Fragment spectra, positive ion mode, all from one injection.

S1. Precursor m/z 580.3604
4 to 15%: 395.3180 [C24H43O4+],459.2247,520.2706,562.3475 [C28H53NO8P+] | over 50%: 439.3431 [C26H47O5+],580.3571 [C28H55NO9P+ precursor]
Result: Composition C28H55NO9P+; not identified further. Likely class: Glycerophospholipids. Estimated probability 0.99. Observed at 152 s.

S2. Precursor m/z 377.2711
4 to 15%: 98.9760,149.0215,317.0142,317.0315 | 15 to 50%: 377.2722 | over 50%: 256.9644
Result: No confident match or formula. Observed at 260 s.

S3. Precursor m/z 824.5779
up to 4%: 125.0020,343.1964,482.3630,599.5016 [C39H67O4+],623.5081,624.5018,639.4953,641.4552 [C36H66O7P+],641.5052 [C41H70O3P+],649.5272,651.5339,665.5178 [C43H69O5+],683.5243,737.4401,765.4578,765.5065 [C43H74O9P+],766.5267,790.5547 [C46H79O8P+•],790.6047,806.6215 | 4 to 15%: 184.0740 [C5H15NO4P+],806.5563 | over 50%: 824.5745 [C46H83NO9P+ precursor]
Result: Ion C46H83NO9P+, likely [M+H]+ of C46H82NO9P; structure open. Likely class: Glycerophospholipids. Estimated probability 0.99. Observed at 307 s.

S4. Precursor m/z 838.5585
up to 4%: 337.2714,649.5256,780.5400 | 4 to 15%: 184.0731 [C5H15NO4P+],785.5131,803.5237,820.5385 | 15 to 50%: 385.2735,821.5292 | over 50%: 339.2884 [C21H39O3+],838.5519 [C46H81NO10P+ precursor]
Result: [M+NH4]+ of C46H77O10P. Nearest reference: BMP 18:1_22:6; the fit is partial. (bis(monoacylglycero)phosphate (or its isomer PG)). Observed at 299 s.

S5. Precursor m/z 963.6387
4 to 15%: 341.3053 [C21H41O3+],464.3125 [C23H47NO6P+] | over 50%: 482.3232 [C23H49NO7P+],963.6389 [C46H97N2O14P2+ precursor]
Result: Composition C46H97N2O14P2+; not identified further. Likely class: Glycerophospholipids. Estimated probability 0.95. Observed at 146 s.

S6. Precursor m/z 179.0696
4 to 15%: 77.0401,90.0486,91.0577,92.0276 | 15 to 50%: 103.0558,118.0414 [C8H6O+•],133.0639 [C9H9O+],179.0716 [C10H11O3+ precursor] | over 50%: 161.0591 [C10H9O2+]
Result: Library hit: 4-Methoxycinnamic acid; C10H10O3; [M+H]+; O(C)c1ccc(C=CC(=O)O)cc1. Class: Cinnamic acids and derivatives. Observed at 132 s.

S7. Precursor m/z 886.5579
4 to 15%: 833.5101 [C50H74O8P+] | 15 to 50%: 851.5222 [C50H76O9P+],869.5298 [C50H78O10P+] | over 50%: 385.2734,387.2893 [C25H39O3+],886.5588 [C50H81NO10P+ precursor]
Result: Ion C50H81NO10P+, likely [M+NH4]+ of C50H77O10P; structure open. Likely class: Glycerophospholipids. Estimated probability 0.98. Observed at 274 s.

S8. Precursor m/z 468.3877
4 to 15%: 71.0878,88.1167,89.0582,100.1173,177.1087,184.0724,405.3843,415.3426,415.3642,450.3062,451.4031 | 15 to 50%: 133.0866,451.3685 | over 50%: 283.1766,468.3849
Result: Not annotated. Observed at 141 s.

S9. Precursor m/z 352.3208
4 to 15%: 95.0859 [C7H11+],307.2948,311.1715,317.2869 | over 50%: 335.2952 [C22H39O2+],352.3201 [C22H42NO2+ precursor]
Result: Composition C22H42NO2+; not identified further. Estimated probability 0.99. Observed at 130 s.

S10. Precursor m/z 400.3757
up to 4%: 60.0478,121.0649 [C8H9O+],127.0755 [C7H11O2+],165.0917,270.2802 [C17H36NO+],311.2923,382.3659 [C24H48NO2+],383.3180 | 4 to 15%: 144.1384 [C8H18NO+],271.1549,282.2783 [C18H36NO+],383.2789 | 15 to 50%: 88.1132 [C5H14N+],300.2907 [C18H38NO2+] | over 50%: 400.3788 [C24H50NO3+ precursor]
Result: [M+H]+ of Cer 24:0;O2, C24H49NO3. Estimated probability 0.90. Observed at 256 s.

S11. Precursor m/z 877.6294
4 to 15%: 184.0748 [C12H10NO+],262.2525 [C18H32N+],500.4868,536.5050 [C34H66NO3+],600.5065,623.4893 [C37H67O7+],698.5577 [C40H76NO8+] | 15 to 50%: 518.4934 [C34H64NO2+],680.5453 [C40H74NO7+] | over 50%: 842.5938 [C46H84NO12+],860.6110 [C46H86NO13+]
Result: Ion C46H89N2O13+, likely [M+NH4]+ of C46H85NO13; structure open. Likely class: Sphingolipids. Estimated probability 0.97. Observed at 315 s.

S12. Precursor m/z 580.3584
4 to 15%: 184.0731 [C5H15NO4P+],562.3365 | over 50%: 439.3427 [C26H47O5+],580.3604 [C28H55NO9P+ precursor]
Result: Composition C28H55NO9P+; not identified further. Likely class: Glycerophospholipids. Estimated probability 0.99. Observed at 178 s.

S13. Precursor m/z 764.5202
up to 4%: 279.2550,339.2877 [C21H39O3+],354.2794,364.2604 [C18H39NO4P+],400.2519,401.2697 [C25H37O4+],413.2656 [C19H42O7P+],524.2858,574.4983,605.4883,621.4755,682.5714,684.5735,704.3744,747.5268 | 4 to 15%: 184.0735 [C5H15NO4P+],383.2606,575.4951,579.5333 [C37H71O4+] | 15 to 50%: 623.5006,746.5114 [C43H73NO7P+] | over 50%: 764.5139
Result: The ion is best explained as C43H75NO8P+. Observed at 287 s.

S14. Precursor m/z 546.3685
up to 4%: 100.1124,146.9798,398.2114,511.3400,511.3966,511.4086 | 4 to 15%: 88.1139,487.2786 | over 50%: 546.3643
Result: No annotation. Observed at 199 s.

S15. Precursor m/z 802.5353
up to 4%: 800.0039 | 15 to 50%: 184.0736 [C5H15NO4P+],784.5865 | over 50%: 802.5388 [C46H77NO8P+ precursor]
Result: Level 3: PC 38:8 | C46H76NO8P | [M+H]+. Observed at 307 s.

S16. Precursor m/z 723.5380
15 to 50%: 540.4750,664.4678 [C36H68NNaO6P+] | over 50%: 723.5397 [C39H77N2NaO6P+ precursor]
Result: Ion C39H77N2NaO6P+, likely [M+Na]+ of C39H77N2O6P; structure open. Likely class: Sphingolipids. Estimated probability 0.97. Observed at 312 s.

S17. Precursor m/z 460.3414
4 to 15%: 88.1136,109.1006 [C8H13+],149.1254,154.0089,329.2436,331.1885 [C20H27O4+],381.1057,425.1621,443.1957 | 15 to 50%: 443.3177 [C28H43O4+] | over 50%: 195.1382 [C12H19O2+],387.2522 [C24H35O4+],460.3395 [C28H46NO4+ precursor]
Result: Composition C28H46NO4+; not identified further. Estimated probability 0.99. Observed at 178 s.

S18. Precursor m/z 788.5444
4 to 15%: 386.2512,391.2866 [C24H39O4+],398.2948,603.5251,647.5251 [C40H71O6+],770.5722,771.5076,771.5307 | 15 to 50%: 184.0735 [C5H15NO4P+],647.4947,770.5109 [C42H75O10P+•] | over 50%: 599.5005 [C39H67O4+]
Result: Ion formula probably C42H79NO10P+. Likely class: Glycerophospholipids. Estimated probability 0.82. Observed at 302 s.

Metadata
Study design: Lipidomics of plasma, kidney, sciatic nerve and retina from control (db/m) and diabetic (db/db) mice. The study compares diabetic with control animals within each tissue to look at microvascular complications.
Run type: pooled QC
Dataset: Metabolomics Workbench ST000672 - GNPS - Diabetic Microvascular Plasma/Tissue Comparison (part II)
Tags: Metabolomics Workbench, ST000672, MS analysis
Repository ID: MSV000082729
